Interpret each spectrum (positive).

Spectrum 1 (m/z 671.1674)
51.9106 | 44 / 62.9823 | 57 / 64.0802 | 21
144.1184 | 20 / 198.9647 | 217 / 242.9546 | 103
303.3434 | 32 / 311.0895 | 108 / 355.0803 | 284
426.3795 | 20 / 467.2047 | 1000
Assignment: Unassigned. Eluted at 488 s.

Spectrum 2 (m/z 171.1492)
55.0248 | 65 / 55.0549 | 102 C4H7+ / 68.9664 | 61
72.0450 | 960 C3H6NO+ / 83.0859 | 208 C6H11+ / 89.0714 | 1000 C3H9N2O+
100.1126 | 310 C6H14N+ / 171.1491 | 835 C9H19N2O+ precursor
Assignment: Likely formula C9H18N2O ([M+H]+, ion C9H19N2O+). Eluted at 443 s.

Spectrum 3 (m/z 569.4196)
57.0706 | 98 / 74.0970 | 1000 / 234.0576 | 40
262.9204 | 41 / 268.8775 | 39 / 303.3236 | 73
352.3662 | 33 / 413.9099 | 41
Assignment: No annotation. Eluted at 478 s.

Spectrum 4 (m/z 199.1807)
66.9771 | 33 / 72.0450 | 78 C3H6NO+ / 74.0970 | 1000 C4H12N+
83.0860 | 46 C6H11+ / 99.0079 | 36 / 100.0761 | 272 C5H10NO+
117.1028 | 34 / 172.0052 | 29 / 199.1808 | 311 C11H23N2O+ precursor
Assignment: Likely formula C11H22N2O ([M+H]+, ion C11H23N2O+). Likely class: Organic carbonic acids and derivatives. Eluted at 492 s.
Chance of each structure for C11H22N2O [M+H]+: 3-cyclohexyl-1,1-diethylurea, CCN(CC)C(=O)NC1CCCCC1, p=0.20; other, p=0.80

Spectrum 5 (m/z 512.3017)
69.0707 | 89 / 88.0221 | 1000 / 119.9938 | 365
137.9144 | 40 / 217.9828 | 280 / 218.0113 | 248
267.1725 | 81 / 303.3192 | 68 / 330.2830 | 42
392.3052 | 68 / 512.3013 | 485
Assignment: Unassigned. Eluted at 412 s.

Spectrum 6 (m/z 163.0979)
54.0345 | 1000 C3H4N+ / 81.0452 | 647 C4H5N2+ / 82.0530 | 80
122.0714 | 328 C6H8N3+ / 136.0869 | 106 C7H10N3+ / 140.0816 | 126
141.9839 | 55 / 163.0974 | 237 C8H11N4+ precursor
Assignment: The ion is C8H11N4+. Eluted at 468 s.

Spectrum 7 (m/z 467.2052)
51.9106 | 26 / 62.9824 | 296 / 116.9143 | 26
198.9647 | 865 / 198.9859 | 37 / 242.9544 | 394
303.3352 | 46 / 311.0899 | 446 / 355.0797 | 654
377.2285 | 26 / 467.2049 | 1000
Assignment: No annotation. Eluted at 484 s.

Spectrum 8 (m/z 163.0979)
54.0346 | 1000 C3H4N+ / 81.0452 | 568 C4H5N2+ / 82.0527 | 79
95.0608 | 68 C5H7N2+ / 98.0715 | 68 C4H8N3+ / 107.0029 | 66
121.0602 | 55 / 122.0715 | 581 C6H8N3+ / 123.0787 | 88
136.0869 | 135 C7H10N3+ / 140.0819 | 149 / 146.0713 | 60 C8H8N3+
163.0976 | 639 C8H11N4+ precursor
Assignment: The ion is C8H11N4+. Eluted at 487 s.

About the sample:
The study covers: Botrytis cinerea, Bacillus subtilis
Acquired on: Q Exactive HF
Preparation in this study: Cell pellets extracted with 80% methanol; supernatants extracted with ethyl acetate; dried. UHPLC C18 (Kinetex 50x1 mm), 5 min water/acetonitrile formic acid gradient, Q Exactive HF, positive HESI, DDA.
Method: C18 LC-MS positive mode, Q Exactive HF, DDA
Study: Botrytis-Bacillus - Interaction
